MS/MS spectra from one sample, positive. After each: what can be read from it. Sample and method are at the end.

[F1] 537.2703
strong (>30%): 189.0905 [C12H13O2+] 217.0855 [C13H13O3+] 143.0853 [C11H11+] 231.1012 [C14H15O3+] 277.1064 [C15H17O5+] 161.0955 [C11H13O+] 113.0958 [C7H13O+] 205.0855 [C12H13O3+] 160.0887 [C11H12O+•] 85.1002 [C6H13+]
-> C28H41O10+; most likely C28H40O10 as [M+H]+. No structure assigned. Retention time: 235 s.

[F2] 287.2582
strong (>30%): 69.0691 [C5H9+] 57.0688 [C4H9+] 135.1153 83.0848 [C6H11+] 95.0848 [C7H11+ (loss of C10H24O3)] 43.0539 [C3H7+] 107.0848 [C8H11+ (loss of C9H24O3)] 97.1005 [C7H13+ (loss of C10H22O3)] 149.1324 [C11H17+ (loss of C6H18O3)] 121.0996
-> C17H35O3+; most likely C17H34O3 as [M+H]+. No structure assigned. Class: Fatty Acyls. Retention time: 233 s.
Possible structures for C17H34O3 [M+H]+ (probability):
methyl 10-hydroxyhexadecanoate, CCCCCCC(O)CCCCCCCCC(=O)OC, p=0.05
methyl 9-hydroxyhexadecanoate, CCCCCCCC(O)CCCCCCCC(=O)OC, p=0.05
Methyl 16-hydroxyhexadecanoate, COC(=O)CCCCCCCCCCCCCCCO, p=0.04
methyl 8-hydroxyhexadecanoate, CCCCCCCCC(O)CCCCCCC(=O)OC, p=0.03
methyl 7-hydroxyhexadecanoate, CCCCCCCCCC(O)CCCCCC(=O)OC, p=0.03
not listed, p=0.80

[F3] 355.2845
strong (>30%): 67.0538 [C5H7+] 81.0690 [C6H9+] 95.0849 [C7H11+] 55.0535 [C4H7+] 69.0691 [C5H9+]
medium (5-30%): 91.0533 [C7H7+] 93.0693 [C7H9+] 109.1006 [C8H13+] 57.0694 [C4H9+] 79.0536 [C6H7+]
-> Tentative: MG 18:2 (C21H38O4, [M+H]+). Retention time: 237 s.

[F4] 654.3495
strong (>30%): 277.1065 [C15H17O5+] 231.1011 [C14H15O3+] 83.0488 [C5H7O+] 259.0970 [C15H15O4+] 217.0851 [C13H13O3+] 143.0847 [C11H11+] 161.0951 [C11H13O+] 189.0899 [C12H13O2+] 113.0961 [C7H13O+] 347.1480 [C19H23O6+]
-> C33H52NO12+; most likely C33H48O12 as [M+NH4]+. No structure assigned. Class: Carboxylic acids and derivatives. Retention time: 234 s.
Possible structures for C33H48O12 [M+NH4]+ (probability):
CC=C(C)C(=O)OC1C(C)=C2C(C1OC(=O)CCCCCC)C(C)(OC(C)=O)CC(OC(=O)CCC)C1(O)C2OC(=O)C1(C)O (in silico), p=0.13
CC=C(C)C(=O)OC1C(C)=C2C(C1OC(=O)CCCCCCC)C(C)(OC(C)=O)CC(OC(=O)CC)C1(O)C2OC(=O)C1(C)O, p=0.07
CC=C(C)C(=O)OC1C(C)=C2C(C1OC(=O)CCCCC)C(C)(OC(C)=O)CC(OC(=O)CCC)C1(O)C2OC2OCOC21C, p=0.03
not listed, p=0.77

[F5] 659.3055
strong (>30%): 659.3033 [C33H48NaO12+ (precursor)]
medium (5-30%): 599.2826 499.2288 [C26H36NaO8+ (loss of C7H12O4)] 309.1452 [C18H22NaO3+] 559.2523 483.1984 [C25H32NaO8+ (loss of C8H16O4)] 383.1472 401.1554 [C20H26NaO7+] 231.1005 [C14H15O3+] 237.0876 [C14H14NaO2+]
-> C33H48NaO12+; most likely C33H48O12 as [M+Na]+. No structure assigned. Class: Carboxylic acids and derivatives. Retention time: 230 s.
Possible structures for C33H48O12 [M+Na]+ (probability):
CC=C(C)C(=O)OC1C(C)=C2C(C1OC(=O)CCCCCCC)C(C)(OC(C)=O)CC(OC(=O)CC)C1(O)C2OC(=O)C1(C)O, p=0.07
CC=C(C)C(=O)OC1C(C)=C2C(C1OC(=O)CCCCC)C(C)(OC(C)=O)CC(OC(=O)C(C)CC)C1(O)C2OC(=O)C1(C)O (in silico), p=0.07
CC=C(C)C(=O)OC1C(C)=C2C(C1OC(=O)CCCCC)C(C)(OC(C)=O)CC(OC(=O)CCC)C1(O)C2OC2OCOC21C, p=0.04
not listed, p=0.82

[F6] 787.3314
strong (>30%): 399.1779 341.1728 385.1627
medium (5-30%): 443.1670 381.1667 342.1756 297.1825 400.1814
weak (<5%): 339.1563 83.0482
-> Not annotated. Retention time: 209 s.

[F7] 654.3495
strong (>30%): 477.2486 [C26H37O8+ (loss of C7H15NO4)]
medium (5-30%): 537.2693 [C28H41O10+ (loss of C5H11NO2)] 277.1059 [C15H17O5+] 259.0959 [C15H15O4+] 143.0853 [C11H11+] 447.2011 [C24H31O8+] 319.1548 347.1490 [C19H23O6+] 231.1009 [C14H15O3+] 577.3004 [C31H45O10+ (loss of C2H7NO2)]
-> C33H52NO12+; most likely C33H48O12 as [M+NH4]+. No structure assigned. Class: Carboxylic acids and derivatives. Retention time: 234 s.
Possible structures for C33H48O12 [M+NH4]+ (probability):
CC=C(C)C(=O)OC1C(C)=C2C(C1OC(=O)CCCCCC)C(C)(OC(C)=O)CC(OC(=O)CCC)C1(O)C2OC(=O)C1(C)O (in silico), p=0.13
CC=C(C)C(=O)OC1C(C)=C2C(C1OC(=O)CCCCCCC)C(C)(OC(C)=O)CC(OC(=O)CC)C1(O)C2OC(=O)C1(C)O, p=0.07
CC=C(C)C(=O)OC1C(C)=C2C(C1OC(=O)CCCCC)C(C)(OC(C)=O)CC(OC(=O)CCC)C1(O)C2OC2OCOC21C, p=0.04
not listed, p=0.76

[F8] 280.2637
strong (>30%): 81.0692 [C6H9+ (loss of C12H25NO)] 55.0536 [C4H7+] 95.0849 [C7H11+ (loss of C11H23NO)] 109.1009 [C8H13+ (loss of C10H21NO)] 69.0695 [C5H9+] 97.0999 [C7H13+ (loss of C11H21NO)] 67.0536 [C5H7+] 107.0848 [C8H11+ (loss of C10H23NO)] 57.0697 [C4H9+]
medium (5-30%): 121.1011 [C9H13+ (loss of C9H21NO)]
-> Ion formula C18H34NO+; adduct and structure open. Class: Fatty Acyls. Retention time: 234 s.

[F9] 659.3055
strong (>30%): 659.3048 [C33H48NaO12+ (precursor)]
medium (5-30%): 499.2312 599.2830 483.1996 [C25H32NaO8+ (loss of C8H16O4)] 401.1561 [C20H26NaO7+] 309.1454 [C18H22NaO3+] 559.2500 383.1450 [C20H24NaO6+] 295.1309
weak (<5%): 277.1053
-> C33H48NaO12+; most likely C33H48O12 as [M+Na]+. No structure assigned. Class: Carboxylic acids and derivatives. Retention time: 231 s.
Possible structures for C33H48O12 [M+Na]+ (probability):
CC=C(C)C(=O)OC1C(C)=C2C(C1OC(=O)CCCCCCC)C(C)(OC(C)=O)CC(OC(=O)CC)C1(O)C2OC(=O)C1(C)O, p=0.07
CC=C(C)C(=O)OC1C(C)=C2C(C1OC(=O)CCCCC)C(C)(OC(C)=O)CC(OC(=O)C(C)CC)C1(O)C2OC(=O)C1(C)O (in silico), p=0.07
CC=C(C)C(=O)OC1C(C)=C2C(C1OC(=O)CCCCC)C(C)(OC(C)=O)CC(OC(=O)CCC)C1(O)C2OC2OCOC21C, p=0.04
not listed, p=0.82

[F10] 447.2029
strong (>30%): 83.0492 [C5H7O+] 55.0541 [C4H7+] 189.0906 [C12H13O2+]
medium (5-30%): 231.1016 [C14H15O3+] 143.0851 [C11H11+] 43.0176 213.0903 [C14H13O2+] 173.0966 205.0854 [C12H13O3+] 171.0798 [C12H11O+]
-> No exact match. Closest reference: Tifruticin, desoxy-3-dehydro-15-hydroxy, C=C1C(=O)OC2C=C(CO)C(=O)C=CC(C)(O)CC(OC(=O)C(C)=CC)C12 ([M+H]+ 377.1595), shifted by +70.0419 (+C4H6O). Formula C24H30O8, [M+H]+. The link is tentative. Retention time: 187 s.

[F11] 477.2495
strong (>30%): 231.1010 [C14H15O3+] 143.0849 [C11H11+] 277.1063 [C15H17O5+] 259.0964 [C15H15O4+] 205.0855 [C12H13O3+] 363.1796 [C20H27O6+ (loss of C6H10O2)] 217.0855 [C13H13O3+]
medium (5-30%): 477.2498 [C26H37O8+ (precursor)] 189.0911 [C12H13O2+] 347.1479 [C19H23O6+ (loss of C7H14O2)]
-> Ion formula C26H37O8+; adduct and structure open. Possibly formed in the source. Retention time: 236 s.

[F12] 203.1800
strong (>30%): 95.0852 [C7H11+ (loss of C8H12)] 81.0693 [C6H9+ (loss of C9H14)] 109.1010 [C8H13+ (loss of C7H10)] 105.0697 [C8H9+ (loss of C7H14)] 107.0851 [C8H11+ (loss of C7H12)] 147.1162 [C11H15+ (loss of C4H8)] 67.0536 [C5H7+ (loss of C10H16)]
medium (5-30%): 93.0694 [C7H9+ (loss of C8H14)] 121.1006 [C9H13+ (loss of C6H10)] 203.1790 [C15H23+ (precursor)]
-> Ion formula C15H23+; adduct and structure open. Retention time: 197 s.

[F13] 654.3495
strong (>30%): 477.2474 [C26H37O8+ (loss of C7H15NO4)]
medium (5-30%): 537.2703 259.0963 [C15H15O4+] 143.0850 [C11H11+] 433.1852 [C23H29O8+] 277.1060 [C15H17O5+] 213.0911 [C14H13O2+] 189.0895 478.2505 447.1967
-> Ion formula C33H52NO12+; adduct and structure open. Class: Carboxylic acids and derivatives. Retention time: 237 s.

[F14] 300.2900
strong (>30%): 62.0596 [C2H8NO+] 44.0490 [C2H6N+]
medium (5-30%): 283.2628 [C18H35O2+ (loss of NH3)] 57.0696 [C4H9+] 83.0841 85.1015 [C6H13+]
weak (<5%): 43.0530 282.2788 [C18H36NO+ (loss of H2O)] 71.0851 [C5H11+] 95.0861 [C7H11+]
-> Palmitoylethanolamide, C18H37NO2, [M+H]+, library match (level 2). SMILES CCCCCCCCCCCCCCCC(=O)NCCO The spectrum does not place double bonds or branches. Retention time: 229 s.

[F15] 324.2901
strong (>30%): 62.0600 [C2H8NO+] 324.2899 [C20H38NO2+ (precursor)]
medium (5-30%): 44.0488 [C2H6N+] 307.2642
weak (<5%): 245.2253 [C18H29+ (loss of C2H9NO2)] 306.2791 [C20H36NO+ (loss of H2O)] 81.0691 263.2368 83.0851 95.0851
-> [M+H]+ of NAE 18:2, C20H37NO2. Retention time: 209 s.

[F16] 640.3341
strong (>30%): 277.1071 [C15H17O5+] 231.1011 [C14H15O3+] 143.0851 [C11H11+] 217.0855 [C13H13O3+] 189.0900 [C12H13O2+] 259.0962 [C15H15O4+] 83.0485 [C5H7O+] 161.0956 [C11H13O+] 349.1638 [C19H25O6+] 99.0801 [C6H11O+]
-> C32H50NO12+; most likely C32H46O12 as [M+NH4]+. No structure assigned. Retention time: 213 s.
Possible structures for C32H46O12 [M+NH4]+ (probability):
thapsigargicin, CC=C(C)C(=O)OC1C(C)=C2C(C1OC(=O)CCCCC)C(C)(OC(C)=O)CC(OC(=O)CCC)C1(O)C2OC(=O)C1(C)O, p=0.43
CC=C(C)C(=O)OC1C(C)=C2C(C1OC(=O)CCCC)C(C)(OC(C)=O)CC(OC(=O)C(C)CC)C1(O)C2OC(=O)C1(C)O, p=0.07
not listed, p=0.50

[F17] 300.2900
strong (>30%): 62.0598 [C2H8NO+] 300.2894 [C18H38NO2+ (precursor)]
medium (5-30%): 283.2633 [C18H35O2+ (loss of NH3)] 44.0482
weak (<5%): 251.1986 282.2798 63.0631 283.2279
-> NAE 16:0, C18H37NO2, [M+H]+; N-acylethanolamine by its class-specific fragments. Retention time: 229 s.

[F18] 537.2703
strong (>30%): 43.0535 [C3H7+] 189.0905 [C12H13O2+] 43.0173 [C2H3O+] 143.0852 [C11H11+] 161.0953 [C11H13O+] 171.0798 [C12H11O+] 231.1013 [C14H15O3+] 160.0878 [C11H12O+•] 205.0855 [C12H13O3+] 57.0692 [C4H9+]
-> C28H41O10+; most likely C28H40O10 as [M+H]+. No structure assigned. Retention time: 235 s.

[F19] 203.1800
strong (>30%): 91.0536 [C7H7+ (loss of C8H16)] 105.0693 [C8H9+ (loss of C7H14)] 79.0536 [C6H7+ (loss of C9H16)] 67.0538 [C5H7+ (loss of C10H16)] 55.0538 [C4H7+ (loss of C11H16)] 81.0694 [C6H9+ (loss of C9H14)] 41.0378 [C3H5+ (loss of C12H18)] 77.0379 [C6H5+ (loss of C9H18)]
medium (5-30%): 119.0848 [C9H11+ (loss of C6H12)] 43.0536 [C3H7+ (loss of C12H16)]
-> Ion formula C15H23+; adduct and structure open. Retention time: 197 s.

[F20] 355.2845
strong (>30%): 81.0691 [C6H9+] 95.0848 [C7H11+] 67.0533 355.2805 [C21H39O4+ (precursor)] 121.1006 [C9H13+] 245.2252 [C18H29+ (loss of C3H10O4)] 69.0691 109.1004 [C8H13+] 263.2365 [C18H31O+ (loss of C3H8O3)] 147.1163 [C11H15+]
-> Level 3: C21H38O4 | [M+H]+ | MG 18:2 or isomer. The chain is known only by its carbons and double bonds. Retention time: 237 s.

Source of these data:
Sample origin: Thapsia garganica
Preparation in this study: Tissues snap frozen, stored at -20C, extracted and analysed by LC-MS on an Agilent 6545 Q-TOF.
Study: Thapsia Chemical Defense
Tags: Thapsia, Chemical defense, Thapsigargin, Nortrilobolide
